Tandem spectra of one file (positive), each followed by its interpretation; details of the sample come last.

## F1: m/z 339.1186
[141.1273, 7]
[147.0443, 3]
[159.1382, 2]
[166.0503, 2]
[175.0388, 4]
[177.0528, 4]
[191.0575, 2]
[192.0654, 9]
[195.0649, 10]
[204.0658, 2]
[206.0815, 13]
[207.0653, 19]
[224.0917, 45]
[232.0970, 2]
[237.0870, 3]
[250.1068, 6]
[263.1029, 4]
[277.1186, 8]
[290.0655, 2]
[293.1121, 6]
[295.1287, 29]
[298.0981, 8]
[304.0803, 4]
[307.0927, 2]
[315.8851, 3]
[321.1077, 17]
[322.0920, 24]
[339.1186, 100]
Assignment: The ion is C15H19N2O7+. RT = 2.6 min.
Fragment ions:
  m/z 339.1186 C15H19N2O7+ precursor
  m/z 322.0920 C15H16NO7+ (NH3 lost)
  m/z 321.1077 C15H17N2O6+ (H2O lost)
  m/z 307.0927 C14H15N2O6+ (CH4O lost)
  m/z 295.1287 C14H19N2O5+ (CO2 lost)
  m/z 277.1186 C14H17N2O4+ (CH2O3 lost)
  m/z 263.1029 C13H15N2O4+ (C2H4O3 lost)
  m/z 237.0870 C11H13N2O4+
  m/z 232.0970 C13H14NO3+
  m/z 224.0917 C11H14NO4+
  m/z 207.0653 C11H11O4+
  m/z 206.0815 C11H12NO3+
  m/z 204.0658 C11H10NO3+
  m/z 195.0649 C10H11O4+
  m/z 192.0654 C10H10NO3+
  m/z 175.0388 C10H7O3+
  m/z 147.0443 C9H7O2+

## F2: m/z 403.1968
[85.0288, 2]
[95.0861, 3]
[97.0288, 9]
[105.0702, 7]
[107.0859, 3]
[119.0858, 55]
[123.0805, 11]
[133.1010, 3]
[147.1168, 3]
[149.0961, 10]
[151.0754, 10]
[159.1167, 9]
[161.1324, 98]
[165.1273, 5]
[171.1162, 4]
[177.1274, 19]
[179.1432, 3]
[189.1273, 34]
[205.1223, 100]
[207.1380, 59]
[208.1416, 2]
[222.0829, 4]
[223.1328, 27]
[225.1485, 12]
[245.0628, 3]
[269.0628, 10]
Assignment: The ion is C19H31O9+. RT = 3.2 min.
Fragment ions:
  m/z 225.1485 C13H21O3+
  m/z 223.1328 C13H19O3+
  m/z 207.1380 C13H19O2+
  m/z 205.1223 C13H17O2+
  m/z 189.1273 C13H17O+
  m/z 177.1274 C12H17O+
  m/z 165.1273 C11H17O+
  m/z 161.1324 C12H17+
  m/z 159.1167 C12H15+
  m/z 151.0754 C9H11O2+
  m/z 149.0961 C10H13O+
  m/z 123.0805 C8H11O+
  m/z 119.0858 C9H11+
  m/z 105.0702 C8H9+
  m/z 97.0288 C5H5O2+

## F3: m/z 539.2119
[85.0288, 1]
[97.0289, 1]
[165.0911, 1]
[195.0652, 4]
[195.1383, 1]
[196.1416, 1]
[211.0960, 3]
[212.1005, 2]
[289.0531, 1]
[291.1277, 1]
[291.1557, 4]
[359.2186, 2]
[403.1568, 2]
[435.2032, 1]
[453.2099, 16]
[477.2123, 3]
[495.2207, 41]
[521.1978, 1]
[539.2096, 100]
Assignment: C24H36NaO12+; most likely C24H36O12 as [M+Na]+. No structure assigned. RT = 3.2 min.
Fragment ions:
  m/z 539.2096 C24H36NaO12+ precursor
  m/z 495.2207 C23H36NaO10+ (CO2 lost)
  m/z 477.2123 C23H34NaO9+ (CH2O3 lost)
  m/z 453.2099 C21H34NaO9+ (C3H2O3 lost)
  m/z 211.0960 C11H15O4+
  m/z 195.0652 C10H11O4+

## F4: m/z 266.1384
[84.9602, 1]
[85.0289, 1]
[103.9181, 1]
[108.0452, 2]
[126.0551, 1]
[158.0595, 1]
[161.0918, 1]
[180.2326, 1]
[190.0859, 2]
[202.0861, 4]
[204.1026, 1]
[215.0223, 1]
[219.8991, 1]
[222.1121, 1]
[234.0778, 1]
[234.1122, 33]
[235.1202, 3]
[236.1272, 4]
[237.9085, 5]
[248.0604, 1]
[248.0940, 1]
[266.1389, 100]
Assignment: The ion is C14H20NO4+. RT = 1.5 min.
Candidates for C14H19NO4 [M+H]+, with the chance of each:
  COC(=O)C=Cc1ccc(N(CCO)CCO)cc1 18%
  none of these 82%
Fragment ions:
  m/z 266.1389 C14H20NO4+ precursor
  m/z 234.1122 C13H16NO3+ (CH4O lost)
  m/z 202.0861 C12H12NO2+ (C2H8O2 lost)
  m/z 190.0859 C11H12NO2+ (C3H8O2 lost)
  m/z 108.0452 C6H6NO+

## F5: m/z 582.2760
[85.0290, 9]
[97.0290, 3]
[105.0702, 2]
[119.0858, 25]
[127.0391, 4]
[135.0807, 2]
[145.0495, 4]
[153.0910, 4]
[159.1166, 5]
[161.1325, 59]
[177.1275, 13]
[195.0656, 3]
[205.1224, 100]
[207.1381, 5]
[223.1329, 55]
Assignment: C25H44NO14+; most likely C25H40O14 as [M+NH4]+. No structure assigned. RT = 3.0 min.
Fragment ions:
  m/z 223.1329 C13H19O3+
  m/z 207.1381 C13H19O2+
  m/z 205.1224 C13H17O2+
  m/z 177.1275 C12H17O+
  m/z 161.1325 C12H17+
  m/z 159.1166 C12H15+
  m/z 145.0495 C6H9O4+
  m/z 119.0858 C9H11+
  m/z 85.0290 C4H5O2+

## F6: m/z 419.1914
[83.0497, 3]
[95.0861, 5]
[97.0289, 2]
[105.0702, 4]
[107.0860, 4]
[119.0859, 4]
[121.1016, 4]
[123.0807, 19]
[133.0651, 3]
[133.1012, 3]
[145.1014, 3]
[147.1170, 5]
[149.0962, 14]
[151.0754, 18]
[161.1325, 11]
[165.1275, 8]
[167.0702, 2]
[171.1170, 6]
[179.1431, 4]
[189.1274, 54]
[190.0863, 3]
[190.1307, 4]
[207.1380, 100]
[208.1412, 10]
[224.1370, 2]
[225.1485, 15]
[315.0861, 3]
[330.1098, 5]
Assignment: C19H31O10+; most likely C19H30O10 as [M+H]+. No structure assigned. RT = 3.1 min.
Fragment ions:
  m/z 225.1485 C13H21O3+
  m/z 207.1380 C13H19O2+
  m/z 189.1274 C13H17O+
  m/z 179.1431 C12H19O+
  m/z 171.1170 C13H15+
  m/z 165.1275 C11H17O+
  m/z 161.1325 C12H17+
  m/z 151.0754 C9H11O2+
  m/z 149.0962 C10H13O+
  m/z 147.1170 C11H15+
  m/z 123.0807 C8H11O+
  m/z 119.0859 C9H11+
  m/z 95.0861 C7H11+

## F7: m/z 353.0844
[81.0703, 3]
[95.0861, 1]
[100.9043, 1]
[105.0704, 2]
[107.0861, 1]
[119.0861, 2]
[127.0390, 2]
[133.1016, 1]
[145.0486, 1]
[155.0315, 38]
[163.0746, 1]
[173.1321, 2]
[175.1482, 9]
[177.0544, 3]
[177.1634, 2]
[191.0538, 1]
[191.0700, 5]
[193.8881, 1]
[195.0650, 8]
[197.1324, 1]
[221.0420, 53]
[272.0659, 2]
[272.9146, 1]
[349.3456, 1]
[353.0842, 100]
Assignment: C14H18NaO9+; most likely C14H18O9 as [M+Na]+. No structure assigned. RT = 2.9 min.
Fragment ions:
  m/z 353.0842 C14H18NaO9+ precursor
  m/z 221.0420 C9H10NaO5+
  m/z 195.0650 C10H11O4+
  m/z 191.0700 C11H11O3+
  m/z 177.0544 C10H9O3+
  m/z 155.0315 C5H8NaO4+
  m/z 119.0861 C9H11+
  m/z 81.0703 C6H9+

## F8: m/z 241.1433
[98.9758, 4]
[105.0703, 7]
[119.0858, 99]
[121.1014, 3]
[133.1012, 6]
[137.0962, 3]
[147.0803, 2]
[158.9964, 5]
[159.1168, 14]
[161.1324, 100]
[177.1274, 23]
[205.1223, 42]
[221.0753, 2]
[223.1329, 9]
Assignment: The ion is C13H21O4+. RT = 3.2 min.
Fragment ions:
  m/z 223.1329 C13H19O3+ (H2O lost)
  m/z 205.1223 C13H17O2+ (2 H2O lost)
  m/z 177.1274 C12H17O+ (CH2O2 + H2O lost)
  m/z 161.1324 C12H17+ (CH4O4 lost)
  m/z 159.1168 C12H15+ (CH6O4 lost)
  m/z 133.1012 C10H13+
  m/z 119.0858 C9H11+
  m/z 105.0703 C8H9+

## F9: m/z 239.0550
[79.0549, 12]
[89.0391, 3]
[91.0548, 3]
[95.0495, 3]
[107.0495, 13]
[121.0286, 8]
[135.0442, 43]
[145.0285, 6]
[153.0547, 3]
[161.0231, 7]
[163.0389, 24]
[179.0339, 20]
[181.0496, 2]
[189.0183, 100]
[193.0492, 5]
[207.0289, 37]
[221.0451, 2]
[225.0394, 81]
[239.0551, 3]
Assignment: C11H11O6+; most likely C11H10O6 as [M+H]+. No structure assigned. RT = 2.5 min.
Candidates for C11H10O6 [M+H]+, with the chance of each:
  COC(=O)C1=CC2C(=O)OC1C1OC(=O)CC21 26%
  COC(=O)C1=CC2OC(=O)C1C1CC(=O)OC21 7%
  COC12OC3C4OC(=O)C1C4C1C3OC(=O)C12 7%
  none of these 60%
Fragment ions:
  m/z 239.0551 C11H11O6+ precursor
  m/z 225.0394 C10H9O6+ (CH2 lost)
  m/z 207.0289 C10H7O5+ (CH4O lost)
  m/z 193.0492 C10H9O4+ (CH2O2 lost)
  m/z 179.0339 C9H7O4+ (C2H4O2 lost)
  m/z 163.0389 C9H7O3+ (C2H4O3 lost)
  m/z 161.0231 C9H5O3+ (C2H6O3 lost)
  m/z 145.0285 C9H5O2+ (C2H6O4 lost)
  m/z 135.0442 C8H7O2+
  m/z 121.0286 C7H5O2+
  m/z 107.0495 C7H7O+
  m/z 79.0549 C6H7+

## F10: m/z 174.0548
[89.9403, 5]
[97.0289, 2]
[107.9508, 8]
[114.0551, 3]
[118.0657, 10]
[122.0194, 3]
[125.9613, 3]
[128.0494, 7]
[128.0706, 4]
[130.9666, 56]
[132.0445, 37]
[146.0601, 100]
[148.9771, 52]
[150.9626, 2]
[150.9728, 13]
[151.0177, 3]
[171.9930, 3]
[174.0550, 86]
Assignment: The ion is C10H8NO2+. RT = 2.3 min.
Fragment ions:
  m/z 174.0550 C10H8NO2+ precursor
  m/z 146.0601 C9H8NO+ (CO lost)
  m/z 132.0445 C8H6NO+ (C2H2O lost)
  m/z 128.0494 C9H6N+ (CH2O2 lost)
  m/z 118.0657 C8H8N+ (C2O2 lost)

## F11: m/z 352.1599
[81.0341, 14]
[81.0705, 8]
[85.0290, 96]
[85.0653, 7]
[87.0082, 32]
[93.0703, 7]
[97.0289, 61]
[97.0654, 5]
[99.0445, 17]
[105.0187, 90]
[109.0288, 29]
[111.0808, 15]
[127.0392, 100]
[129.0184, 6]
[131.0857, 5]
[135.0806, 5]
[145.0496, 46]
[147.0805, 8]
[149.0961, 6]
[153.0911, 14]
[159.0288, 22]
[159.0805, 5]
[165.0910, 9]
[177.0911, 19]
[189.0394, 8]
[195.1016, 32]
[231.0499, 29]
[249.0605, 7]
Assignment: C14H26NO9+; most likely C14H22O9 as [M+NH4]+. No structure assigned. RT = 3.2 min.
Candidates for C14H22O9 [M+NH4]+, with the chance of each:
  CC(C)=CCOC1OC(COC(=O)CC(=O)O)C(O)C(O)C1O (in silico) 10%
  C=CC(C)(C)OC1OC(COC(=O)CC(=O)O)C(O)C(O)C1O (in silico) 4%
  none of these 86%
Fragment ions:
  m/z 249.0605 C9H13O8+
  m/z 195.1016 C11H15O3+
  m/z 189.0394 C7H9O6+
  m/z 177.0911 C11H13O2+
  m/z 165.0910 C10H13O2+
  m/z 159.0805 C11H11O+
  m/z 159.0288 C6H7O5+
  m/z 153.0911 C9H13O2+
  m/z 149.0961 C10H13O+
  m/z 147.0805 C10H11O+
  m/z 145.0496 C6H9O4+
  m/z 135.0806 C9H11O+
  m/z 131.0857 C10H11+
  m/z 129.0184 C5H5O4+
  m/z 127.0392 C6H7O3+
  m/z 111.0808 C7H11O+
  m/z 109.0288 C6H5O2+
  m/z 105.0187 C3H5O4+
  m/z 99.0445 C5H7O2+
  m/z 97.0654 C6H9O+
  m/z 97.0289 C5H5O2+
  m/z 93.0703 C7H9+
  m/z 87.0082 C3H3O3+
  m/z 85.0653 C5H9O+
  m/z 85.0290 C4H5O2+
  m/z 81.0705 C6H9+
  m/z 81.0341 C5H5O+

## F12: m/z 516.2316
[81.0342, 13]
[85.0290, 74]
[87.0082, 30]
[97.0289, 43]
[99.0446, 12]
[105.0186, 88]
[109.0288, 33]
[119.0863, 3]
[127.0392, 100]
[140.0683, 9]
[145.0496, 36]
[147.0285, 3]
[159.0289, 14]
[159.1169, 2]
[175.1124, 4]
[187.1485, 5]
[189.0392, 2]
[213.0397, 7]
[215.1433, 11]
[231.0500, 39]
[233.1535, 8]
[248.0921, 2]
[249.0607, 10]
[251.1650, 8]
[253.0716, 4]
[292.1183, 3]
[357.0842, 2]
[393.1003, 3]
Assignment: C20H38NO14+; most likely C20H34O14 as [M+NH4]+. No structure assigned. RT = 3.2 min.
Fragment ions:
  m/z 251.1650 C15H23O3+
  m/z 249.0607 C9H13O8+
  m/z 233.1535 C15H21O2+
  m/z 231.0500 C9H11O7+
  m/z 215.1433 C15H19O+
  m/z 213.0397 C9H9O6+
  m/z 187.1485 C14H19+
  m/z 159.0289 C6H7O5+
  m/z 145.0496 C6H9O4+
  m/z 127.0392 C6H7O3+
  m/z 109.0288 C6H5O2+
  m/z 105.0186 C3H5O4+
  m/z 99.0446 C5H7O2+
  m/z 97.0289 C5H5O2+
  m/z 87.0082 C3H3O3+
  m/z 85.0290 C4H5O2+
  m/z 81.0342 C5H5O+

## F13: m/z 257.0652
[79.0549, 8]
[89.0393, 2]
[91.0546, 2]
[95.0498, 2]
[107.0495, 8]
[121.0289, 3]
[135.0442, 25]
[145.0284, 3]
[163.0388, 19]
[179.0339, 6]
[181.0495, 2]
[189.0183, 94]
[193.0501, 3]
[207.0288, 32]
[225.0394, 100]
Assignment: The ion is C11H13O7+. RT = 2.5 min.
Fragment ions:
  m/z 225.0394 C10H9O6+ (CH4O lost)
  m/z 207.0288 C10H7O5+ (CH6O2 lost)
  m/z 179.0339 C9H7O4+ (C2H6O3 lost)
  m/z 163.0388 C9H7O3+ (C2H6O4 lost)
  m/z 135.0442 C8H7O2+
  m/z 107.0495 C7H7O+
  m/z 79.0549 C6H7+

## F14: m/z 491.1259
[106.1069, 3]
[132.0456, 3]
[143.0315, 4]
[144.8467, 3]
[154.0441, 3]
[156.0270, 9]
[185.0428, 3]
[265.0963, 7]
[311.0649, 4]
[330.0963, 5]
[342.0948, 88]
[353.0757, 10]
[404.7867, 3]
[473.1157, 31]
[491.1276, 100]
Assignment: Formula C16H17F3N8O7 ([M+H]+), rings plus double bonds: 11. No structure assigned. RT = 2.4 min.
Fragment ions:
  m/z 491.1276 C16H18F3N8O7+ precursor
  m/z 473.1157 C16H16F3N8O6+ (H2O lost)
  m/z 342.0948 C14H12N7O4+

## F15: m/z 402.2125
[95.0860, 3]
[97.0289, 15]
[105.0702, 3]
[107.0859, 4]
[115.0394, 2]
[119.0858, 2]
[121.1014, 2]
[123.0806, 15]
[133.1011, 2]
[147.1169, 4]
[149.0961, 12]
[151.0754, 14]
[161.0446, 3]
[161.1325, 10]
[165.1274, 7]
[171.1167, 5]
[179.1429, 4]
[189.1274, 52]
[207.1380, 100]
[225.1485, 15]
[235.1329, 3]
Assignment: C19H32NO8+; most likely C19H28O8 as [M+NH4]+. No structure assigned. RT = 3.3 min.
Fragment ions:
  m/z 225.1485 C13H21O3+
  m/z 207.1380 C13H19O2+
  m/z 189.1274 C13H17O+
  m/z 171.1167 C13H15+
  m/z 165.1274 C11H17O+
  m/z 161.1325 C12H17+
  m/z 151.0754 C9H11O2+
  m/z 149.0961 C10H13O+
  m/z 123.0806 C8H11O+
  m/z 97.0289 C5H5O2+

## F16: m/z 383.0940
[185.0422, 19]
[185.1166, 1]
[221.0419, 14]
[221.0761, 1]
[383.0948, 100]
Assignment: C15H20NaO10+; most likely C15H20O10 as [M+Na]+. No structure assigned. RT = 2.4 min.
Candidates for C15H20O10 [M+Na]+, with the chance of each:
  Benzoic acid + 1O, 2MeO, O-Hex, COc1cc(C(=O)OC2OC(CO)C(O)C(O)C2O)cc(OC)c1O 7%
  Glucosyringic acid, COc1cc(C(=O)O)cc(OC)c1OC1OC(CO)C(O)C(O)C1O 7%
  none of these 86%
Fragment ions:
  m/z 383.0948 C15H20NaO10+ precursor
  m/z 221.0419 C9H10NaO5+
  m/z 185.0422 C6H10NaO5+

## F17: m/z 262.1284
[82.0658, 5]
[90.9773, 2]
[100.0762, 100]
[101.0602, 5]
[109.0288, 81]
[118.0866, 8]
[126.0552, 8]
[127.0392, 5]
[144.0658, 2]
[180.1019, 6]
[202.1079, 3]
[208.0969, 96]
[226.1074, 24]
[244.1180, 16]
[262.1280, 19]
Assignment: C11H20NO6+; most likely C11H19NO6 as [M+H]+. No structure assigned. RT = 2.5 min.
Candidates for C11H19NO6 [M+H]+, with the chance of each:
  CC(O)(CC(=O)O)CC(=O)NCCCCC(=O)O (in silico) 14%
  none of these 86%
Fragment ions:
  m/z 262.1280 C11H20NO6+ precursor
  m/z 244.1180 C11H18NO5+ (H2O lost)
  m/z 226.1074 C11H16NO4+ (2 H2O lost)
  m/z 208.0969 C11H14NO3+ (3 H2O lost)
  m/z 180.1019 C10H14NO2+ (CH6O4 lost)
  m/z 127.0392 C6H7O3+
  m/z 126.0552 C6H8NO2+
  m/z 118.0866 C5H12NO2+
  m/z 109.0288 C6H5O2+
  m/z 101.0602 C5H9O2+
  m/z 100.0762 C5H10NO+
  m/z 82.0658 C5H8N+

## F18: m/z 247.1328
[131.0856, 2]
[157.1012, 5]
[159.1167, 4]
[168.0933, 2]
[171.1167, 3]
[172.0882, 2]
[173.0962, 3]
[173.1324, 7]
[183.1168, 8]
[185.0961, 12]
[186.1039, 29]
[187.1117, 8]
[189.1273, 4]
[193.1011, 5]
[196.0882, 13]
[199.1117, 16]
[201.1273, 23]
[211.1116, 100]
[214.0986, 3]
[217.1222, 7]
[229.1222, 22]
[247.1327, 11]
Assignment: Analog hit: Zaluzanin C, 15-hydroxy | C=C1C(=O)OC2C1CCC(=C)C1CC(O)C(CO)C12 | [M+H]+ | delta -18.0106 | -H2O. That gives C15H19O3+. The scaffold is a hypothesis. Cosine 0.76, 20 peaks. RT = 3.1 min.
Fragment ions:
  m/z 247.1327 C15H19O3+ precursor
  m/z 229.1222 C15H17O2+ (H2O lost)
  m/z 217.1222 C14H17O2+ (CH2O lost)
  m/z 211.1116 C15H15O+ (2 H2O lost)
  m/z 201.1273 C14H17O+ (CH2O2 lost)
  m/z 199.1117 C14H15O+ (CH4O2 lost)
  m/z 193.1011 C15H13+ (3 H2O lost)
  m/z 189.1273 C13H17O+ (C2H2O2 lost)
  m/z 187.1117 C13H15O+ (C2H4O2 lost)
  m/z 185.0961 C13H13O+ (C2H6O2 lost)
  m/z 183.1168 C14H15+ (CH2O2 + H2O lost)
  m/z 173.1324 C13H17+ (C2H2O3 lost)
  m/z 173.0962 C12H13O+ (C3H6O2 lost)
  m/z 171.1167 C13H15+ (C2H4O3 lost)
  m/z 159.1167 C12H15+ (C3H4O3 lost)
  m/z 157.1012 C12H13+ (C3H6O3 lost)
  m/z 131.0856 C10H11+

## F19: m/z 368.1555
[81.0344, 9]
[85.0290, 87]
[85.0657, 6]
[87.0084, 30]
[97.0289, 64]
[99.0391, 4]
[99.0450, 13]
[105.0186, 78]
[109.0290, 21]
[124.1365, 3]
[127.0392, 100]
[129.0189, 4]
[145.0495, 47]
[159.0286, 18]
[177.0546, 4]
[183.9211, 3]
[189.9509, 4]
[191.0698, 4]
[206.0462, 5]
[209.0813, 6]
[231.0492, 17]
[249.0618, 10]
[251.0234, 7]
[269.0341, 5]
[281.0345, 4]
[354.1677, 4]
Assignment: C14H26NO10+; most likely C14H22O10 as [M+NH4]+. No structure assigned. RT = 2.4 min.
Fragment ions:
  m/z 249.0618 C9H13O8+
  m/z 209.0813 C11H13O4+
  m/z 177.0546 C10H9O3+
  m/z 159.0286 C6H7O5+
  m/z 145.0495 C6H9O4+
  m/z 127.0392 C6H7O3+
  m/z 109.0290 C6H5O2+
  m/z 105.0186 C3H5O4+
  m/z 99.0450 C5H7O2+
  m/z 97.0289 C5H5O2+
  m/z 87.0084 C3H3O3+
  m/z 85.0657 C5H9O+
  m/z 85.0290 C4H5O2+
  m/z 81.0344 C5H5O+

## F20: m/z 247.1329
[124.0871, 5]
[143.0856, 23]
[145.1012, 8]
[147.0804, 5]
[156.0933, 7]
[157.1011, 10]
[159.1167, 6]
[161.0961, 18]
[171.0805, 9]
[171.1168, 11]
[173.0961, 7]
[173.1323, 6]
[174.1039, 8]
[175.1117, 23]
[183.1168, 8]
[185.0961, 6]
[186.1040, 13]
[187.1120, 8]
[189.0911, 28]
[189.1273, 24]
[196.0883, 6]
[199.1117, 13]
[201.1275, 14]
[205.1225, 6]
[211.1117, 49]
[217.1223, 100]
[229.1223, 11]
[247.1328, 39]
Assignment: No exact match. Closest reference: 9-(hydroxymethyl)-3,6-dimethyl-3,3a,4,5,9a,9b-hexahydroazuleno[4,5-b]furan-2,7-dione, CC1=C2C(=O)C=C(CO)C2C2OC(=O)C(C)C2CC1 ([M+H]+ 263.1278), shifted by -15.9949 (-O). Likely C15H18O3, observed as [M+H]+. Treat the relationship as a lead only. RT = 2.7 min.
Fragment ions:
  m/z 247.1328 C15H19O3+ precursor
  m/z 229.1223 C15H17O2+ (H2O lost)
  m/z 217.1223 C14H17O2+ (CH2O lost)
  m/z 211.1117 C15H15O+ (2 H2O lost)
  m/z 201.1275 C14H17O+ (CH2O2 lost)
  m/z 199.1117 C14H15O+ (CH4O2 lost)
  m/z 189.1273 C13H17O+ (C2H2O2 lost)
  m/z 189.0911 C12H13O2+ (C3H6O lost)
  m/z 187.1120 C13H15O+ (C2H4O2 lost)
  m/z 183.1168 C14H15+ (CH2O2 + H2O lost)
  m/z 175.1117 C12H15O+ (C3H4O2 lost)
  m/z 173.1323 C13H17+ (C2H2O3 lost)
  m/z 173.0961 C12H13O+ (C3H6O2 lost)
  m/z 171.1168 C13H15+ (C2H4O3 lost)
  m/z 171.0805 C12H11O+ (C3H8O2 lost)
  m/z 161.0961 C11H13O+ (C4H6O2 lost)
  m/z 159.1167 C12H15+ (C3H4O3 lost)
  m/z 157.1011 C12H13+ (C3H6O3 lost)
  m/z 147.0804 C10H11O+
  m/z 145.1012 C11H13+
  m/z 143.0856 C11H11+

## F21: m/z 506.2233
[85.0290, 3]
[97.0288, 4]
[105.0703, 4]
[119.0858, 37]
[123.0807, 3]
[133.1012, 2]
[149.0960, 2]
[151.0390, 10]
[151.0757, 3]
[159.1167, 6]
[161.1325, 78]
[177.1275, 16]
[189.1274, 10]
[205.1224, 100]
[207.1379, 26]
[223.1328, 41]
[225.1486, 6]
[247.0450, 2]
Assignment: C22H36NO12+; most likely C22H32O12 as [M+NH4]+. No structure assigned. RT = 3.4 min.
Fragment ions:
  m/z 225.1486 C13H21O3+
  m/z 223.1328 C13H19O3+
  m/z 207.1379 C13H19O2+
  m/z 205.1224 C13H17O2+
  m/z 189.1274 C13H17O+
  m/z 177.1275 C12H17O+
  m/z 161.1325 C12H17+
  m/z 159.1167 C12H15+
  m/z 151.0390 C8H7O3+
  m/z 119.0858 C9H11+
  m/z 97.0288 C5H5O2+

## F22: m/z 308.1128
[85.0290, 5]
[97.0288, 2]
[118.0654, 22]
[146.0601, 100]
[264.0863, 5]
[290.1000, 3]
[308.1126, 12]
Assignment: The ion is C15H18NO6+. RT = 3.0 min.
Fragment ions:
  m/z 308.1126 C15H18NO6+ precursor
  m/z 264.0863 C13H14NO5+ (C2H4O lost)
  m/z 146.0601 C9H8NO+
  m/z 118.0654 C8H8N+
  m/z 85.0290 C4H5O2+

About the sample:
Organism: Stachytarpheta cayennensis
Instrument: Q Exactive
Preparation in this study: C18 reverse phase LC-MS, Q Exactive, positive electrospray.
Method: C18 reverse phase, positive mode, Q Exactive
Material: plant
Latitude and longitude as deposited: 21.62 N, 158.02 W
Extract: methanol-water (4:1)
Dataset: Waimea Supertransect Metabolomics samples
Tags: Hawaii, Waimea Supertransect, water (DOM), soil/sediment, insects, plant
